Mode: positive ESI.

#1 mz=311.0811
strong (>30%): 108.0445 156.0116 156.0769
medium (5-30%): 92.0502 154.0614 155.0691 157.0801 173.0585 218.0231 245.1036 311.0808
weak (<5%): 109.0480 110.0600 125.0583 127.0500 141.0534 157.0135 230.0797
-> The ion is C12H15N4O4S+. Likely class: Benzene and substituted derivatives. Estimated probability 1.00. Elutes at 263 s.

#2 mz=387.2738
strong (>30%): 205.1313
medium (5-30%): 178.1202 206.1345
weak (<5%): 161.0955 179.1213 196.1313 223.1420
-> The ion is C20H36N4NaO2+. Estimated probability 0.98. Elutes at 248 s.

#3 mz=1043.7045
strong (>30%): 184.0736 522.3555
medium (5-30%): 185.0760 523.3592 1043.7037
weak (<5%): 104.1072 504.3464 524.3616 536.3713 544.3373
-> The ion is C52H105N2O14P2+. Likely class: Glycerophospholipids. Estimated probability 0.90. Elutes at 425 s.

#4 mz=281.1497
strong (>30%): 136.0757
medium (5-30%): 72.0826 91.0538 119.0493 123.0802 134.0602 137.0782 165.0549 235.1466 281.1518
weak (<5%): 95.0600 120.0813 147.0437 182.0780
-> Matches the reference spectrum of Tyrosyl-Valine. Formula C14H20N2O4, ion [M+H]+, structure C(C)(C)C(NC(=O)C(N)Cc1ccc(O)cc1)C(=O)O. Belongs to Carboxylic acids and derivatives. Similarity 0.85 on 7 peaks. Elutes at 40 s.

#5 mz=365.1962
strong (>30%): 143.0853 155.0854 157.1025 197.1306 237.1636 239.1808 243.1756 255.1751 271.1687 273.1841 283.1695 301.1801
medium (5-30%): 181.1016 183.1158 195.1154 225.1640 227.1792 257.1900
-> C20H29O6+; most likely C20H28O6 as [M+H]+. No structure assigned. Estimated probability 0.91. Elutes at 241 s.
Ranked candidates for C20H28O6 [M+H]+: gibberellin A44 diacid, C=C1CC23CC1(O)CCC2C1(CO)CCCC(C)(C(=O)O)C1C3C(=O)O (14%); none of these (86%)

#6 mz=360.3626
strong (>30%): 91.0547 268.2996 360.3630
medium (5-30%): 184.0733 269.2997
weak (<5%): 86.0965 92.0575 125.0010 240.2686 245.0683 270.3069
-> [M]+ of C25H46N: Cetalkonium, CCCCCCCCCCCCCCCC[N+](C)(C)Cc1ccccc1, or an isomer much like it. Likely class: Benzene and substituted derivatives. Estimated probability 0.96. Elutes at 495 s.
Ranked candidates for C25H46N [M]+: Cetalkonium, CCCCCCCCCCCCCCCC[N+](C)(C)Cc1ccccc1 (96%); none of these (4%)

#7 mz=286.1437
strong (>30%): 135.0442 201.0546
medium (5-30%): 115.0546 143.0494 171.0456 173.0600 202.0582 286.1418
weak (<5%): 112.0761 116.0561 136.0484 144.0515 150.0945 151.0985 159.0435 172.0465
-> [M+H]+, C17H19NO3, O=C(C=CC=Cc1ccc2c(c1)OCO2)N1CCCCC1, Piperine [level 2]. Belongs to Alkaloids and derivatives. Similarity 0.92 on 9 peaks. Elutes at 363 s.

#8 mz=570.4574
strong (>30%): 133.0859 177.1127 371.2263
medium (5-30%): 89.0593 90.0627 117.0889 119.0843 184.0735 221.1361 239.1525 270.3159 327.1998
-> C29H64NO9+; most likely C29H60O9 as [M+NH4]+. No structure assigned. Likely class: Organooxygen compounds. Estimated probability 0.92. Elutes at 488 s.
Ranked candidates for C29H60O9 [M+NH4]+: CCCCCCCCCCCC(C)OCCOCCOCCOCCOCCOCCOCCOCCO (26%); CCCCCCCCCCCCCOCCOCCOCCOCCOCCOCCOCCOCCO (14%); CCCCCCCCCCC(CC)OCCOCCOCCOCCOCCOCCOCCOCCO (in silico) (4%); CCCCCCC(CCCCCC)OCCOCCOCCOCCOCCOCCOCCOCCO (in silico) (3%); none of these (53%)

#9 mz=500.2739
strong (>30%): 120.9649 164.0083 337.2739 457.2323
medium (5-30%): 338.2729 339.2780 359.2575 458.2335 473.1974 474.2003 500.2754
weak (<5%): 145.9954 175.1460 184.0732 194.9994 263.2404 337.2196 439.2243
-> Lipid LPE 18:2 (C23H44NO7P, [M+Na]+); chains and positions are not fixed. Estimated probability 0.91. Elutes at 400 s.

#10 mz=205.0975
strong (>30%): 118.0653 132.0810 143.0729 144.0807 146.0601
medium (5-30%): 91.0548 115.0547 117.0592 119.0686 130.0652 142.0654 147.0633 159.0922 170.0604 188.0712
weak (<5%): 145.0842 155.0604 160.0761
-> C11H12N2O2, seen as [M+H]+. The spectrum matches Tryptophan, OC(=O)C(N)Cc1c[nH]c2ccccc12 (MSI level 2). Class: Organoheterocyclic compounds / Indoles and derivatives. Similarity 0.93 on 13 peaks. Elutes at 56 s.

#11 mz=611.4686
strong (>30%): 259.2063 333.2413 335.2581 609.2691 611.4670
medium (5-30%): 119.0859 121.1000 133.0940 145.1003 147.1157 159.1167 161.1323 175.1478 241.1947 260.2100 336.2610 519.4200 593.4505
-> The ion is C39H63O5+. Estimated probability 0.99. Elutes at 508 s.

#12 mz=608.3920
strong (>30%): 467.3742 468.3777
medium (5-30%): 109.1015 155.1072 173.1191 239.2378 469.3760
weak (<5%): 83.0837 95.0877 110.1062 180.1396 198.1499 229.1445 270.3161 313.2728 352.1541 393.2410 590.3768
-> The ion is C30H59NO9P+. Likely class: Glycerophospholipids. Estimated probability 1.00. Elutes at 476 s.

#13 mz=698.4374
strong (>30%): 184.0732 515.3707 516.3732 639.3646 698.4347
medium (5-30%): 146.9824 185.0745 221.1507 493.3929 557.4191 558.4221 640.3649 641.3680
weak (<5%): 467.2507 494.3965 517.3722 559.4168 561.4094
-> The ion is C35H66NNaO9P+. Likely class: Glycerophospholipids. Estimated probability 0.93. Elutes at 491 s.

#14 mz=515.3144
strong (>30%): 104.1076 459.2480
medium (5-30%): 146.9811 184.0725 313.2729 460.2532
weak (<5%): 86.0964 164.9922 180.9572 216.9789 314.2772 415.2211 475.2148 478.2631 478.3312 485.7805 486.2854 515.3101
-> No annotation. Elutes at 421 s.

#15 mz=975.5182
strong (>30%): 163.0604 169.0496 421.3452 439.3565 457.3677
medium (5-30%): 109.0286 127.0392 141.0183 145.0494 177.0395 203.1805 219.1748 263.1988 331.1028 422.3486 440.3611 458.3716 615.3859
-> C48H79O20+; most likely C48H78O20 as [M+H]+. No structure assigned. Estimated probability 0.96. Elutes at 322 s.

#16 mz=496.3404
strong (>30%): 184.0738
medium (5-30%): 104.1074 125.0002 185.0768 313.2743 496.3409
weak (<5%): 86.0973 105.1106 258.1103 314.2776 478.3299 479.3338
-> Fragments are those of a lysophosphatidylcholine. Mass fits LPC 16:0, C24H50NO7P, as [M+H]+. Elutes at 420 s.

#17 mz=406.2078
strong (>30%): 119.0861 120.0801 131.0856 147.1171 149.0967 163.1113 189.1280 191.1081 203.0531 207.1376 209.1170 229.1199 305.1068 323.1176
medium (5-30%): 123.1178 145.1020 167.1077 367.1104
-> The ion is C18H32NO9+. Estimated probability 0.91. Elutes at 193 s.

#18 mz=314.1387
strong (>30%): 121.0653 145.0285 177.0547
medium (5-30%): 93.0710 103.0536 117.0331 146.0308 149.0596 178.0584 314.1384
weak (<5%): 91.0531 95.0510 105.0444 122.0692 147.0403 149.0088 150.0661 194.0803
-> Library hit: feruloyltyramine; C18H19NO4; [M+H]+; COc1cc(C=CC(=O)NCCc2ccc(O)cc2)ccc1O. Compound class: Benzenoids / Phenols. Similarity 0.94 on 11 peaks. Elutes at 255 s.

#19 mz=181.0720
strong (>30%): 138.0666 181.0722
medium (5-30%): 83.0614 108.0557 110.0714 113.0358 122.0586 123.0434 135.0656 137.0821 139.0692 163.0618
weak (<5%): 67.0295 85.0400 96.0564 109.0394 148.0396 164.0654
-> [M+H]+ of Theobromine (C7H8N4O2); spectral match. Cn1cnc2c1c(=O)[nH]c(=O)n2C. Class: Organoheterocyclic compounds > Imidazopyrimidines. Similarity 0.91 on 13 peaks. Elutes at 41 s.

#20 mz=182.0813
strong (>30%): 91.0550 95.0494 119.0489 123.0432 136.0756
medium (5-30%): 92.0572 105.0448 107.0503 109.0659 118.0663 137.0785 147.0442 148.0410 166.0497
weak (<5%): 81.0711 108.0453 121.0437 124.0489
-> Tyrosine, C9H11NO3, [M+H]+, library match (level 2). SMILES NC(Cc1ccc(O)cc1)C(=O)O Isomers are not excluded. Compound class: Organic acids and derivatives > Carboxylic acids and derivatives. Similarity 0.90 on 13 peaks. Elutes at 24 s.

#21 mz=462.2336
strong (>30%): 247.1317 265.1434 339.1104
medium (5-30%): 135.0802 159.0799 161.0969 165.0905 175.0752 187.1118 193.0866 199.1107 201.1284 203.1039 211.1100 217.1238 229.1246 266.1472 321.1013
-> C21H36NO10+; most likely C21H32O10 as [M+NH4]+. No structure assigned. Estimated probability 0.98. Elutes at 119 s.

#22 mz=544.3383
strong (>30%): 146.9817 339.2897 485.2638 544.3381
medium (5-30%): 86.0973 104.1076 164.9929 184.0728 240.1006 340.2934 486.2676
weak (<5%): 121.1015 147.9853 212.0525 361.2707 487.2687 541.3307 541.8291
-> C26H52NNaO7P+; most likely C26H52NO7P as [M+Na]+. No structure assigned. Likely class: Glycerophospholipids. Estimated probability 0.96. Elutes at 424 s.

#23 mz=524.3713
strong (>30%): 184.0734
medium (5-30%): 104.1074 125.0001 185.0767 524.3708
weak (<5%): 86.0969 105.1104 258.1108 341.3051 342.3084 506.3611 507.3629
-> lysophosphatidylcholine; LPC 18:0; C26H54NO7P; [M+H]+. Elutes at 459 s.

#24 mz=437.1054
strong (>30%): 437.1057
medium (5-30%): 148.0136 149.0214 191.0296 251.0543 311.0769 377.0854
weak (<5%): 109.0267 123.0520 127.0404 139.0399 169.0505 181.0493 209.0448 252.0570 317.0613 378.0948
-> C18H22NaO11+; most likely C18H22O11 as [M+Na]+. No structure assigned. Estimated probability 0.97. Elutes at 265 s.

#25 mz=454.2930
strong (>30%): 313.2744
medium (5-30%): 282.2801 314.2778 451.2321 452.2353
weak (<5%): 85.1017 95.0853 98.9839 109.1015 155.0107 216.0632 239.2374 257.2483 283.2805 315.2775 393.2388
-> lysophosphatidylethanolamine; LPE 16:0; C21H44NO7P; [M+H]+. Elutes at 417 s.

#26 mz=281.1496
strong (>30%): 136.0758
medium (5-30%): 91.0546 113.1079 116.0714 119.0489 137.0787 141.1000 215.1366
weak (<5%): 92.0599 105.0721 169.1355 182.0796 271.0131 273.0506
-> [M+H]+ of C14H20N2O4: Tyrosyl-Valine, CC(C)C(NC(=O)C(N)Cc1ccc(O)cc1)C(=O)O, or an isomer much like it. Likely class: Carboxylic acids and derivatives. Estimated probability 0.94. Elutes at 43 s.
Ranked candidates for C14H20N2O4 [M+H]+: Tyrosyl-Valine, CC(C)C(NC(=O)C(N)Cc1ccc(O)cc1)C(=O)O (94%); none of these (6%)

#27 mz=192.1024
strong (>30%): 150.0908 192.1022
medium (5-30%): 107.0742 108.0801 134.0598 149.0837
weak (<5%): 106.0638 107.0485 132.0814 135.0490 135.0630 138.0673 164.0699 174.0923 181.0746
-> The ion is C11H14NO2+. Likely class: Pyridines and derivatives. Estimated probability 1.00. Elutes at 164 s.

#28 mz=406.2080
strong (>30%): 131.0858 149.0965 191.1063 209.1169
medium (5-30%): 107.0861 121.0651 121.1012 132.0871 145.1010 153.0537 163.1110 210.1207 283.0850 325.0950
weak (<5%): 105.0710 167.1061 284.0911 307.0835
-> C18H32NO9+; most likely C18H28O9 as [M+NH4]+. No structure assigned. Likely class: Fatty Acyls. Estimated probability 0.96. Elutes at 182 s.
Ranked candidates for C18H28O9 [M+NH4]+: CC=CC(CC1C(=O)CCC1CC(=O)O)OC1OC(CO)C(O)C(O)C1O (14%); beta-Glucopyranosyl-11-hydroxyjasmonic acid, CC(C=CCC1C(=O)CCC1CC(=O)O)OC1OC(CO)C(O)C(O)C1O (14%); O=C(O)CC1CCC(=O)C1CCC=CCOC1OC(CO)C(O)C(O)C1O (9%); O=C(O)CC1CCC(=O)C1CC=CCCOC1C(CO)OC(O)C(O)C1O (5%); none of these (58%)

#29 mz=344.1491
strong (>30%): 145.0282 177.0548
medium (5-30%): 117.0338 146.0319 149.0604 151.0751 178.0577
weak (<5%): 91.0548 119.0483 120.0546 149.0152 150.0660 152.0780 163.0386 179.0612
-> [M+H]+, C19H21NO5, COc1cc(C=CC(O)=NCCc2ccc(O)c(OC)c2)ccc1O, n-feruloyl-3-methoxytyramine [level 2]. Belongs to Cinnamic acids and derivatives. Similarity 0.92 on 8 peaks. Elutes at 260 s.

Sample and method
Source given for the study: food metagenome
Instrument: maXis
Extract: ethanol
Method: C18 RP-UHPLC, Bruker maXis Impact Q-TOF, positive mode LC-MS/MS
Material: food and beverage
Dataset: Global Foodomics dataset 3500
